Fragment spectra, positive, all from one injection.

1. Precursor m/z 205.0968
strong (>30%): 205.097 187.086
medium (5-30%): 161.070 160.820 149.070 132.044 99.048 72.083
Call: Ion formula C11H13N2O2+; adduct and structure open. RT 4.8 min. Collision energy 35.
Fragment ions: 132.044 C8H6NO+ loss of C3H7NO; 149.070 C8H9N2O+ loss of C3H4O; 161.070 C9H9N2O+ loss of C2H4O; 187.086 C11H11N2O+ loss of H2O; 205.097 C11H13N2O2+ (precursor)

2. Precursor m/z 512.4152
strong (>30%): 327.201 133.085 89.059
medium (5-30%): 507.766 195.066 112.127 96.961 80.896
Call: Ion C26H58NO8+, likely [M+NH4]+ of C26H54O8; structure open. RT 4.6 min. Collision energy 35.
Possible structures for C26H54O8 [M+NH4]+ (probability): 0.30 Dodecylheptaglycol, CCCCCCCCCCCCOCCOCCOCCOCCOCCOCCOCCO; 0.05 CCCCCCCCCCC(C)OCCOCCOCCOCCOCCOCCOCCO (in silico); 0.65 none of these
Fragment ions: 89.059 C4H9O2+; 133.085 C6H13O3+; 327.201 C14H31O8+ loss of C12H27N

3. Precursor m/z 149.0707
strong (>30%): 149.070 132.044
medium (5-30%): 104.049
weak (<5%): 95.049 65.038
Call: Ion formula C8H9N2O+; adduct and structure open. RT 4.7 min. Collision energy 35.
Fragment ions: 65.038 C5H5+ loss of C3H4N2O; 95.049 C6H7O+ loss of C2H2N2; 104.049 C7H6N+ loss of CH3NO; 132.044 C8H6NO+ loss of NH3; 149.070 C8H9N2O+ (precursor)

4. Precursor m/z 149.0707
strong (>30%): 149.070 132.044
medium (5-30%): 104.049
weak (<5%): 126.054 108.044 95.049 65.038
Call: Ion formula C8H9N2O+; adduct and structure open. RT 4.8 min. Collision energy 35.
Fragment ions: 65.038 C5H5+ loss of C3H4N2O; 95.049 C6H7O+ loss of C2H2N2; 104.049 C7H6N+ loss of CH3NO; 108.044 C6H6NO+ loss of C2H3N; 132.044 C8H6NO+ loss of NH3; 149.070 C8H9N2O+ (precursor)

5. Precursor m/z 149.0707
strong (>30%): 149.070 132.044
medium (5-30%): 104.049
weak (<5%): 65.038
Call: Ion formula C8H9N2O+; adduct and structure open. RT 4.6 min. Collision energy 35.
Fragment ions: 65.038 C5H5+ loss of C3H4N2O; 104.049 C7H6N+ loss of CH3NO; 132.044 C8H6NO+ loss of NH3; 149.070 C8H9N2O+ (precursor)

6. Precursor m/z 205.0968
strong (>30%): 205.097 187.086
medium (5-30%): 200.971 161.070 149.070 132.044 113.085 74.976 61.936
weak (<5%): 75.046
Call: Ion formula C11H13N2O2+; adduct and structure open. RT 4.7 min. Collision energy 35.
Fragment ions: 132.044 C8H6NO+ loss of C3H7NO; 149.070 C8H9N2O+ loss of C3H4O; 161.070 C9H9N2O+ loss of C2H4O; 187.086 C11H11N2O+ loss of H2O; 205.097 C11H13N2O2+ (precursor)

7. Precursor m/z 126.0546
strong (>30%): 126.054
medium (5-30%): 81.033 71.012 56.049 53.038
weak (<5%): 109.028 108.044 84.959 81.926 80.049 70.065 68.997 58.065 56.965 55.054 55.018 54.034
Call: Ion C6H8NO2+, likely [M+H]+ of C6H7NO2; structure open. RT 4.6 min. Collision energy 35.
Possible structures for C6H7NO2 [M+H]+ (probability): 0.06 2-methyl-4H-1,4-oxazepin-5-one, CC1=CNC(=O)C=CO1; 0.04 Cc1occc(=O)c1N (in silico); 0.03 Cc1c(N)occc1=O (in silico); 0.87 none of these
Fragment ions: 53.038 C4H5+ loss of C2H3NO2; 54.034 C3H4N+ loss of C3H4O2; 55.018 C3H3O+ loss of C3H5NO; 55.054 C4H7+ loss of C2HNO2; 56.049 C3H6N+ loss of C3H2O2; 68.997 C3HO2+ loss of C3H7N; 70.065 C4H8N+ loss of C2O2; 71.012 C3H3O2+ loss of C3H5N; 80.049 C5H6N+ loss of CH2O2; 81.033 C5H5O+ loss of CH3NO; 108.044 C6H6NO+ loss of H2O; 109.028 C6H5O2+ loss of NH3; 126.054 C6H8NO2+ (precursor)

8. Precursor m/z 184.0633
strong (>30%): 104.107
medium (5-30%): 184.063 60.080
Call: Ion formula C5H14NO4S+; adduct and structure open. RT 4.6 min. Collision energy 35.
Fragment ions: 60.080 C3H10N+ loss of C2H4O4S; 104.107 C5H14NO+ loss of SO3; 184.063 C5H14NO4S+ (precursor)

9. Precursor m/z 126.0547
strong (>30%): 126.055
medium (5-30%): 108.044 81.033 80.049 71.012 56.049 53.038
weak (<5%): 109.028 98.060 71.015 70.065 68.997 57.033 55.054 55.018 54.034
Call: Ion C6H8NO2+, likely [M+H]+ of C6H7NO2; structure open. RT 4.8 min. Collision energy 35.
Possible structures for C6H7NO2 [M+H]+ (probability): 0.06 2-methyl-4H-1,4-oxazepin-5-one, CC1=CNC(=O)C=CO1; 0.04 Cc1occc(=O)c1N (in silico); 0.03 Cc1c(N)occc1=O (in silico); 0.87 none of these
Fragment ions: 53.038 C4H5+ loss of C2H3NO2; 54.034 C3H4N+ loss of C3H4O2; 55.018 C3H3O+ loss of C3H5NO; 55.054 C4H7+ loss of C2HNO2; 56.049 C3H6N+ loss of C3H2O2; 57.033 C3H5O+ loss of C3H3NO; 68.997 C3HO2+ loss of C3H7N; 70.065 C4H8N+ loss of C2O2; 71.012 C3H3O2+ loss of C3H5N; 80.049 C5H6N+ loss of CH2O2; 81.033 C5H5O+ loss of CH3NO; 98.060 C5H8NO+ loss of CO; 108.044 C6H6NO+ loss of H2O; 109.028 C6H5O2+ loss of NH3; 126.055 C6H8NO2+ (precursor)

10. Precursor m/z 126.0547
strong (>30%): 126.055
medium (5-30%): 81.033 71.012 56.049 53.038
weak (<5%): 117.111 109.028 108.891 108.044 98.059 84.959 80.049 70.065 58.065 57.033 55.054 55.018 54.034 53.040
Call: Ion C6H8NO2+, likely [M+H]+ of C6H7NO2; structure open. RT 4.7 min. Collision energy 35.
Possible structures for C6H7NO2 [M+H]+ (probability): 0.06 2-methyl-4H-1,4-oxazepin-5-one, CC1=CNC(=O)C=CO1; 0.04 Cc1occc(=O)c1N (in silico); 0.03 Cc1c(N)occc1=O (in silico); 0.87 none of these
Fragment ions: 53.038 C4H5+ loss of C2H3NO2; 54.034 C3H4N+ loss of C3H4O2; 55.018 C3H3O+ loss of C3H5NO; 55.054 C4H7+ loss of C2HNO2; 56.049 C3H6N+ loss of C3H2O2; 57.033 C3H5O+ loss of C3H3NO; 70.065 C4H8N+ loss of C2O2; 71.012 C3H3O2+ loss of C3H5N; 80.049 C5H6N+ loss of CH2O2; 81.033 C5H5O+ loss of CH3NO; 98.059 C5H8NO+ loss of CO; 108.044 C6H6NO+ loss of H2O; 109.028 C6H5O2+ loss of NH3; 126.055 C6H8NO2+ (precursor)

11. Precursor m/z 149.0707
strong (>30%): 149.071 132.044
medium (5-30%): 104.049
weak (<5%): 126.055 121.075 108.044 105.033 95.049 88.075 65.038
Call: Ion formula C8H9N2O+; adduct and structure open. RT 4.8 min. Collision energy 35.
Fragment ions: 65.038 C5H5+ loss of C3H4N2O; 95.049 C6H7O+ loss of C2H2N2; 104.049 C7H6N+ loss of CH3NO; 105.033 C7H5O+ loss of CH4N2; 108.044 C6H6NO+ loss of C2H3N; 121.075 C7H9N2+ loss of CO; 132.044 C8H6NO+ loss of NH3; 149.071 C8H9N2O+ (precursor)

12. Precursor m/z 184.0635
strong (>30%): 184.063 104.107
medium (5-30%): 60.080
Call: Ion formula C5H14NO4S+; adduct and structure open. RT 4.7 min. Collision energy 35.
Fragment ions: 60.080 C3H10N+ loss of C2H4O4S; 104.107 C5H14NO+ loss of SO3; 184.063 C5H14NO4S+ (precursor)

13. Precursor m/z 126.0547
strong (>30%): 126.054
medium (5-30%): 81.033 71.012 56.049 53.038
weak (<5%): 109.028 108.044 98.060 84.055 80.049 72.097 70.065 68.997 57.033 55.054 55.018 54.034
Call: Ion C6H8NO2+, likely [M+H]+ of C6H7NO2; structure open. RT 4.6 min. Collision energy 35.
Possible structures for C6H7NO2 [M+H]+ (probability): 0.06 2-methyl-4H-1,4-oxazepin-5-one, CC1=CNC(=O)C=CO1; 0.04 Cc1occc(=O)c1N (in silico); 0.03 Cc1c(N)occc1=O (in silico); 0.87 none of these
Fragment ions: 53.038 C4H5+ loss of C2H3NO2; 54.034 C3H4N+ loss of C3H4O2; 55.018 C3H3O+ loss of C3H5NO; 55.054 C4H7+ loss of C2HNO2; 56.049 C3H6N+ loss of C3H2O2; 57.033 C3H5O+ loss of C3H3NO; 68.997 C3HO2+ loss of C3H7N; 70.065 C4H8N+ loss of C2O2; 71.012 C3H3O2+ loss of C3H5N; 80.049 C5H6N+ loss of CH2O2; 81.033 C5H5O+ loss of CH3NO; 98.060 C5H8NO+ loss of CO; 108.044 C6H6NO+ loss of H2O; 109.028 C6H5O2+ loss of NH3; 126.054 C6H8NO2+ (precursor)

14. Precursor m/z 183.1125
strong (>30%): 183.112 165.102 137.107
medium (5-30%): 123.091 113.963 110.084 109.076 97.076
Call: Ion C9H15N2O2+, likely [M+H]+ of C9H14N2O2; structure open. RT 4.6 min. Collision energy 35.
Fragment ions: 97.076 C5H9N2+ loss of C4H6O2; 109.076 C6H9N2+ loss of C3H6O2; 123.091 C7H11N2+ loss of C2H4O2; 137.107 C8H13N2+ loss of CH2O2; 165.102 C9H13N2O+ loss of H2O; 183.112 C9H15N2O2+ (precursor)

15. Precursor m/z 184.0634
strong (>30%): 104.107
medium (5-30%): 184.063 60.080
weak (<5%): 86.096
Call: Ion formula C5H14NO4S+; adduct and structure open. RT 4.7 min. Collision energy 35.
Fragment ions: 60.080 C3H10N+ loss of C2H4O4S; 86.096 C5H12N+ loss of H2O4S; 104.107 C5H14NO+ loss of SO3; 184.063 C5H14NO4S+ (precursor)

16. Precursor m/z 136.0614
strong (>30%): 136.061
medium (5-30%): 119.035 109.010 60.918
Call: Ion formula C5H6N5+; adduct and structure open. RT 4.6 min. Collision energy 35.
Fragment ions: 119.035 C5H3N4+ loss of NH3; 136.061 C5H6N5+ (precursor)

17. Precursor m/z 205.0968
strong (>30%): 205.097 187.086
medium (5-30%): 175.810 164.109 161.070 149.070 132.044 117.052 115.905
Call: Ion formula C11H13N2O2+; adduct and structure open. RT 4.7 min. Collision energy 35.
Fragment ions: 132.044 C8H6NO+ loss of C3H7NO; 149.070 C8H9N2O+ loss of C3H4O; 161.070 C9H9N2O+ loss of C2H4O; 187.086 C11H11N2O+ loss of H2O; 205.097 C11H13N2O2+ (precursor)

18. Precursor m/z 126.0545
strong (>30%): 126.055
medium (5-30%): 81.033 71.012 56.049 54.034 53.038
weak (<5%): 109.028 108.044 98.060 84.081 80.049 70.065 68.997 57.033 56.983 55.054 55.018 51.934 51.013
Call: Ion C6H8NO2+, likely [M+H]+ of C6H7NO2; structure open. RT 4.7 min. Collision energy 35.
Possible structures for C6H7NO2 [M+H]+ (probability): 0.06 2-methyl-4H-1,4-oxazepin-5-one, CC1=CNC(=O)C=CO1; 0.04 Cc1occc(=O)c1N (in silico); 0.03 Cc1c(N)occc1=O (in silico); 0.87 none of these
Fragment ions: 53.038 C4H5+ loss of C2H3NO2; 54.034 C3H4N+ loss of C3H4O2; 55.018 C3H3O+ loss of C3H5NO; 55.054 C4H7+ loss of C2HNO2; 56.049 C3H6N+ loss of C3H2O2; 57.033 C3H5O+ loss of C3H3NO; 68.997 C3HO2+ loss of C3H7N; 70.065 C4H8N+ loss of C2O2; 71.012 C3H3O2+ loss of C3H5N; 80.049 C5H6N+ loss of CH2O2; 81.033 C5H5O+ loss of CH3NO; 98.060 C5H8NO+ loss of CO; 108.044 C6H6NO+ loss of H2O; 109.028 C6H5O2+ loss of NH3; 126.055 C6H8NO2+ (precursor)

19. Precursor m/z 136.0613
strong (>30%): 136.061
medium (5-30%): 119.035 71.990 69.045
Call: Ion formula C5H6N5+; adduct and structure open. RT 4.7 min. Collision energy 35.
Fragment ions: 69.045 C3H5N2+ loss of C2HN3; 119.035 C5H3N4+ loss of NH3; 136.061 C5H6N5+ (precursor)

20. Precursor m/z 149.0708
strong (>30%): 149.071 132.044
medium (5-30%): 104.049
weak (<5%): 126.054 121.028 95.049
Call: Ion formula C8H9N2O+; adduct and structure open. RT 4.7 min. Collision energy 35.
Fragment ions: 95.049 C6H7O+ loss of C2H2N2; 104.049 C7H6N+ loss of CH3NO; 132.044 C8H6NO+ loss of NH3; 149.071 C8H9N2O+ (precursor)

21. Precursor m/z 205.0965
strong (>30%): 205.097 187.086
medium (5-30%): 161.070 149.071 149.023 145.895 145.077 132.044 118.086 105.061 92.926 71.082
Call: Ion formula C11H13N2O2+; adduct and structure open. RT 4.6 min. Collision energy 35.
Fragment ions: 132.044 C8H6NO+ loss of C3H7NO; 149.071 C8H9N2O+ loss of C3H4O; 161.070 C9H9N2O+ loss of C2H4O; 187.086 C11H11N2O+ loss of H2O; 205.097 C11H13N2O2+ (precursor)

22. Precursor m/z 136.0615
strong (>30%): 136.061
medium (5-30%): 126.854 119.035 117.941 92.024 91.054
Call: Ion formula C5H6N5+; adduct and structure open. RT 4.8 min. Collision energy 35.
Fragment ions: 92.024 C4H2N3+ loss of CH4N2; 119.035 C5H3N4+ loss of NH3; 136.061 C5H6N5+ (precursor)

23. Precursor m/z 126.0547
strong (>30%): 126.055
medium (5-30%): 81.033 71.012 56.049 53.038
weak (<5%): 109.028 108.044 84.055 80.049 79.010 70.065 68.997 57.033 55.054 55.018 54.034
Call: Ion formula C6H8NO2+; adduct and structure open. RT 4.8 min. Collision energy 35.
Fragment ions: 53.038 C4H5+ loss of C2H3NO2; 54.034 C3H4N+ loss of C3H4O2; 55.018 C3H3O+ loss of C3H5NO; 55.054 C4H7+ loss of C2HNO2; 56.049 C3H6N+ loss of C3H2O2; 57.033 C3H5O+ loss of C3H3NO; 68.997 C3HO2+ loss of C3H7N; 70.065 C4H8N+ loss of C2O2; 71.012 C3H3O2+ loss of C3H5N; 80.049 C5H6N+ loss of CH2O2; 81.033 C5H5O+ loss of CH3NO; 108.044 C6H6NO+ loss of H2O; 109.028 C6H5O2+ loss of NH3; 126.055 C6H8NO2+ (precursor)

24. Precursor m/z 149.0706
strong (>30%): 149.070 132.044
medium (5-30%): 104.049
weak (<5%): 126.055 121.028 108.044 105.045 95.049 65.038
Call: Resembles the [M+H]+ spectrum of 4-Aminobenzamide (NC(=O)c1ccc(N)cc1, m/z 137.0709); the precursor differs by +C. Ion C8H9N2O+, neutral C8H8N2O. The link is tentative. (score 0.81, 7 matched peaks). RT 4.6 min. Collision energy 35.
Fragment ions: 65.038 C5H5+ loss of C3H4N2O; 95.049 C6H7O+ loss of C2H2N2; 104.049 C7H6N+ loss of CH3NO; 105.045 C6H5N2+ loss of C2H4O; 108.044 C6H6NO+ loss of C2H3N; 132.044 C8H6NO+ loss of NH3; 149.070 C8H9N2O+ (precursor)

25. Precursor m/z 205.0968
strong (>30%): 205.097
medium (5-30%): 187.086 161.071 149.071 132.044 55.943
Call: Ion formula C11H13N2O2+; adduct and structure open. RT 4.8 min. Collision energy 35.
Fragment ions: 132.044 C8H6NO+ loss of C3H7NO; 149.071 C8H9N2O+ loss of C3H4O; 161.071 C9H9N2O+ loss of C2H4O; 187.086 C11H11N2O+ loss of H2O; 205.097 C11H13N2O2+ (precursor)

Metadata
Organism: Homo sapiens
MS platform: Obitrap ID-X Tribrid
Decomposition stage: Skeletonised
Material: tibial bone
Clinical group: deceased body donor
Time: 219 days post-mortem
Method: HILIC, positive ESI, metabolomics
Project: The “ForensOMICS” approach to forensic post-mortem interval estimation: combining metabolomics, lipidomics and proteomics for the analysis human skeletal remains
